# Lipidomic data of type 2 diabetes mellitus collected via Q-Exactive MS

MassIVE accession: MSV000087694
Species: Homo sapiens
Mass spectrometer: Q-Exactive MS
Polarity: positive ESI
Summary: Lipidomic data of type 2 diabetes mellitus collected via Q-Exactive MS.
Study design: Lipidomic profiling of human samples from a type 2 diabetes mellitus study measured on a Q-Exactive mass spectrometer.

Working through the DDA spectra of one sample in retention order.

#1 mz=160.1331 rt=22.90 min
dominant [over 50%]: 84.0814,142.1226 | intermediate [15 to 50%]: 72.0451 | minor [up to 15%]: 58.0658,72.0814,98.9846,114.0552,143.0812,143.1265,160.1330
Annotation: The ion is C8H18NO2+.
Assigned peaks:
- 160.1330 C8H18NO2+ (precursor)
- 142.1226 C8H16NO+ loss of H2O
- 84.0814 C5H10N+ loss of C3H8O2
- 72.0814 C4H10N+ loss of C4H8O2
- 72.0451 C3H6NO+ loss of C5H12O
- 58.0658 C3H8N+

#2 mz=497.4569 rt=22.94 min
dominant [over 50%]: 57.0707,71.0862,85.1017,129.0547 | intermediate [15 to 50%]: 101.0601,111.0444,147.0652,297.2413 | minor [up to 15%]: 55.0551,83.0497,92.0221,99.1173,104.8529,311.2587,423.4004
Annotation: The ion is C31H61O4+. Class: Fatty Acyls.
Assigned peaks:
- 311.2587 C19H35O3+
- 147.0652 C6H11O4+
- 129.0547 C6H9O3+
- 111.0444 C6H7O2+
- 101.0601 C5H9O2+
- 99.1173 C7H15+
- 85.1017 C6H13+
- 83.0497 C5H7O+
- 71.0862 C5H11+
- 57.0707 C4H9+
- 55.0551 C4H7+

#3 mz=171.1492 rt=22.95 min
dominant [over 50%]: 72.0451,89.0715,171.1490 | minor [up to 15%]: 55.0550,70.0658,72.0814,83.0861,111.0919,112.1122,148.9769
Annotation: Likely formula C9H18N2O ([M+H]+, ion C9H19N2O+).
Assigned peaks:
- 171.1490 C9H19N2O+ (precursor)
- 111.0919 C6H11N2+ loss of C3H8O
- 89.0715 C3H9N2O+ loss of C6H10
- 83.0861 C6H11+ loss of C3H8N2O
- 72.0451 C3H6NO+ loss of C6H13N
- 70.0658 C4H8N+
- 55.0550 C4H7+
Structure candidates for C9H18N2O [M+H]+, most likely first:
- 3-Cyclohexyl-1,1-dimethylurea, CN(C)C(=O)NC1CCCCC1 0.28
- other 0.72

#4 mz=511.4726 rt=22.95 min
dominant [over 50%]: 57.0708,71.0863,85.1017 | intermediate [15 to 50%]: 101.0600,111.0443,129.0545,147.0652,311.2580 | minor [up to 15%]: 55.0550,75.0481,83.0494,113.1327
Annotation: The ion is C32H63O4+. Class: Fatty Acyls.
Assigned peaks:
- 147.0652 C6H11O4+
- 129.0545 C6H9O3+
- 113.1327 C8H17+
- 111.0443 C6H7O2+
- 101.0600 C5H9O2+
- 85.1017 C6H13+
- 83.0494 C5H7O+
- 71.0863 C5H11+
- 57.0708 C4H9+
- 55.0550 C4H7+

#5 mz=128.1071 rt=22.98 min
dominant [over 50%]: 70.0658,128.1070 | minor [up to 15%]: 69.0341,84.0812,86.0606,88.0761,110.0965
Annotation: The ion is C7H14NO+.
Assigned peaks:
- 128.1070 C7H14NO+ (precursor)
- 110.0965 C7H12N+ loss of H2O
- 88.0761 C4H10NO+ loss of C3H4
- 70.0658 C4H8N+ loss of C3H6O
- 69.0341 C4H5O+ loss of C3H9N

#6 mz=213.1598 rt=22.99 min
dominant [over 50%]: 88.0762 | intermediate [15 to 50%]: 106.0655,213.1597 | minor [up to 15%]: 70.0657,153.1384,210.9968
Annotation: Likely formula C11H20N2O2 ([M+H]+, ion C11H21N2O2+).
Assigned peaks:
- 213.1597 C11H21N2O2+ (precursor)
- 153.1384 C9H17N2+ loss of C2H4O2
- 106.0655 C7H8N+
- 88.0762 C4H10NO+
- 70.0657 C4H8N+

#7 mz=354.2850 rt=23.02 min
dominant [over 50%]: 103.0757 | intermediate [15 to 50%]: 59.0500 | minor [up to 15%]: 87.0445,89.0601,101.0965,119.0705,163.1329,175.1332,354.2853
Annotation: Likely formula C17H36O6 ([M+NH4]+, ion C17H40NO6+). Class: Organooxygen compounds.
Assigned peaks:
- 354.2853 C17H40NO6+ (precursor)
- 175.1332 C9H19O3+
- 103.0757 C5H11O2+
- 87.0445 C4H7O2+
- 59.0500 C3H7O+
Structure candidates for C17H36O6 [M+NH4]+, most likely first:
- CCCCOCCOCCOCOCCOCCOCCCC 0.25
- other 0.75

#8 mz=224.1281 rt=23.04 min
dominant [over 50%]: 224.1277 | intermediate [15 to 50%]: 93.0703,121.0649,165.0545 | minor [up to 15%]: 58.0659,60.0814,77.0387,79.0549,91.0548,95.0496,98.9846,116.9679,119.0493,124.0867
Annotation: The ion is C12H18NO3+.
Assigned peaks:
- 224.1277 C12H18NO3+ (precursor)
- 165.0545 C9H9O3+ loss of C3H9N
- 121.0649 C8H9O+
- 95.0496 C6H7O+
- 93.0703 C7H9+
- 91.0548 C7H7+
- 79.0549 C6H7+
- 60.0814 C3H10N+
- 58.0659 C3H8N+
Structure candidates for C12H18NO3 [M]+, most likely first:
- tyrosine betaine, C[N+](C)(C)C(Cc1ccc(O)cc1)C(=O)O 0.10
- C[N+](C)(C)CC(OC(=O)O)c1ccccc1 (in silico) 0.05
- other 0.85

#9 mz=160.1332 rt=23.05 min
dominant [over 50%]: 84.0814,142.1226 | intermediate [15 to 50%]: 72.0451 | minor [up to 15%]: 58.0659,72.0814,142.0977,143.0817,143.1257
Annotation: The ion is C8H18NO2+.
Assigned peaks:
- 142.1226 C8H16NO+ loss of H2O
- 84.0814 C5H10N+ loss of C3H8O2
- 72.0814 C4H10N+ loss of C4H8O2
- 72.0451 C3H6NO+ loss of C5H12O
- 58.0659 C3H8N+

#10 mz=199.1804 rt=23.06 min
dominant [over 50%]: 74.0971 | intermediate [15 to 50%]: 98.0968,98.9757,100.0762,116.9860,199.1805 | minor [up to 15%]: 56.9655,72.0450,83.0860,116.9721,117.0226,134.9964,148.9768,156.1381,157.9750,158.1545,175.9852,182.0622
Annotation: Likely formula C11H22N2O ([M+H]+, ion C11H23N2O+).
Assigned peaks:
- 199.1805 C11H23N2O+ (precursor)
- 100.0762 C5H10NO+ loss of C6H13N
- 98.0968 C6H12N+
- 83.0860 C6H11+
- 74.0971 C4H12N+
- 72.0450 C3H6NO+
Structure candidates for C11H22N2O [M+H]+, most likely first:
- 3-cyclohexyl-1,1-diethylurea, CCN(CC)C(=O)NC1CCCCC1 0.13
- other 0.87

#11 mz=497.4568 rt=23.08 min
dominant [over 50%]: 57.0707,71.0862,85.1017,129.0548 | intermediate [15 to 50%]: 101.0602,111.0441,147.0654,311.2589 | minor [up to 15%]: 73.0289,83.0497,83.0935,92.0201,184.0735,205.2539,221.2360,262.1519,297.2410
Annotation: The ion is C31H61O4+. Class: Fatty Acyls.
Assigned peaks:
- 311.2589 C19H35O3+
- 147.0654 C6H11O4+
- 129.0548 C6H9O3+
- 111.0441 C6H7O2+
- 101.0602 C5H9O2+
- 85.1017 C6H13+
- 83.0497 C5H7O+
- 73.0289 C3H5O2+
- 71.0862 C5H11+
- 57.0707 C4H9+

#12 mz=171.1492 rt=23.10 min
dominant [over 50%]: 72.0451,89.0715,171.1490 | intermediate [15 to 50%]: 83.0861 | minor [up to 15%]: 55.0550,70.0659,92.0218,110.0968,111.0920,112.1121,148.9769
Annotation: Likely formula C9H18N2O ([M+H]+, ion C9H19N2O+).
Assigned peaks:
- 171.1490 C9H19N2O+ (precursor)
- 112.1121 C7H14N+ loss of C2H5NO
- 111.0920 C6H11N2+ loss of C3H8O
- 89.0715 C3H9N2O+ loss of C6H10
- 83.0861 C6H11+ loss of C3H8N2O
- 72.0451 C3H6NO+ loss of C6H13N
- 70.0659 C4H8N+
- 55.0550 C4H7+
Structure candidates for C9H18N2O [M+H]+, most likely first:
- 3-Cyclohexyl-1,1-dimethylurea, CN(C)C(=O)NC1CCCCC1 0.28
- other 0.72

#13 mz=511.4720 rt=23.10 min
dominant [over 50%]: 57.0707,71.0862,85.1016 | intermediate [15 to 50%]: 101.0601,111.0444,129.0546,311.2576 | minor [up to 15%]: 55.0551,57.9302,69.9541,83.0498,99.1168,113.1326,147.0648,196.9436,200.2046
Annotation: The ion is C32H63O4+.
Assigned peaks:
- 147.0648 C6H11O4+
- 129.0546 C6H9O3+
- 113.1326 C8H17+
- 111.0444 C6H7O2+
- 101.0601 C5H9O2+
- 99.1168 C7H15+
- 85.1016 C6H13+
- 83.0498 C5H7O+
- 71.0862 C5H11+
- 57.0707 C4H9+
- 55.0551 C4H7+

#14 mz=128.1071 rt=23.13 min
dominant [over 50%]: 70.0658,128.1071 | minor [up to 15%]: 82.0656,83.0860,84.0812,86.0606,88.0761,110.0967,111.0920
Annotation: The ion is C7H14NO+.
Assigned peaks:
- 128.1071 C7H14NO+ (precursor)
- 110.0967 C7H12N+ loss of H2O
- 88.0761 C4H10NO+ loss of C3H4
- 84.0812 C5H10N+ loss of C2H4O
- 83.0860 C6H11+ loss of CH3NO
- 70.0658 C4H8N+ loss of C3H6O

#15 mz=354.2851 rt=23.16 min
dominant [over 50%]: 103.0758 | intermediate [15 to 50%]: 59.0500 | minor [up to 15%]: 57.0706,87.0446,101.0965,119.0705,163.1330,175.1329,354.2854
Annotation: Likely formula C17H36O6 ([M+NH4]+, ion C17H40NO6+).
Assigned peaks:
- 354.2854 C17H40NO6+ (precursor)
- 175.1329 C9H19O3+
- 163.1330 C8H19O3+
- 119.0705 C5H11O3+
- 103.0758 C5H11O2+
- 101.0965 C6H13O+
- 87.0446 C4H7O2+
- 59.0500 C3H7O+
Structure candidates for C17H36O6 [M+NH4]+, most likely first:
- CCCCOCCOCCOCOCCOCCOCCCC 0.25
- other 0.75

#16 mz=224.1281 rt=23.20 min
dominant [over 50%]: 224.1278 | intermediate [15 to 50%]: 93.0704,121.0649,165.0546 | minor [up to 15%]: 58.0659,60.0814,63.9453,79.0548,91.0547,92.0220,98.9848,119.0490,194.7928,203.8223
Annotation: The ion is C12H18NO3+.
Assigned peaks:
- 224.1278 C12H18NO3+ (precursor)
- 165.0546 C9H9O3+ loss of C3H9N
- 121.0649 C8H9O+
- 119.0490 C8H7O+
- 93.0704 C7H9+
- 91.0547 C7H7+
- 79.0548 C6H7+
- 60.0814 C3H10N+
- 58.0659 C3H8N+
Structure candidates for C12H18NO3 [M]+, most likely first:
- tyrosine betaine, C[N+](C)(C)C(Cc1ccc(O)cc1)C(=O)O 0.10
- C[N+](C)(C)CC(OC(=O)O)c1ccccc1 (in silico) 0.05
- other 0.85

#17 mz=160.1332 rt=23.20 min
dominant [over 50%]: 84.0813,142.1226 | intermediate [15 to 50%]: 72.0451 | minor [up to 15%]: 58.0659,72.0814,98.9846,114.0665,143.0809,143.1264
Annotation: The ion is C8H18NO2+.
Assigned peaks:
- 142.1226 C8H16NO+ loss of H2O
- 84.0813 C5H10N+ loss of C3H8O2
- 72.0451 C3H6NO+ loss of C5H12O

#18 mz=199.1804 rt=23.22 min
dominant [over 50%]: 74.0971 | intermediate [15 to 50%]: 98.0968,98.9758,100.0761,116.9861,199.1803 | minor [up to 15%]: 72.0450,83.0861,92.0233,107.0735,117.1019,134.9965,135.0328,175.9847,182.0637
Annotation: Likely formula C11H22N2O ([M+H]+, ion C11H23N2O+).
Assigned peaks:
- 199.1803 C11H23N2O+ (precursor)
- 100.0761 C5H10NO+ loss of C6H13N
- 98.0968 C6H12N+
- 74.0971 C4H12N+
- 72.0450 C3H6NO+
Structure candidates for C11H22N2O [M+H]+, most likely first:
- 3-cyclohexyl-1,1-diethylurea, CCN(CC)C(=O)NC1CCCCC1 0.14
- other 0.86
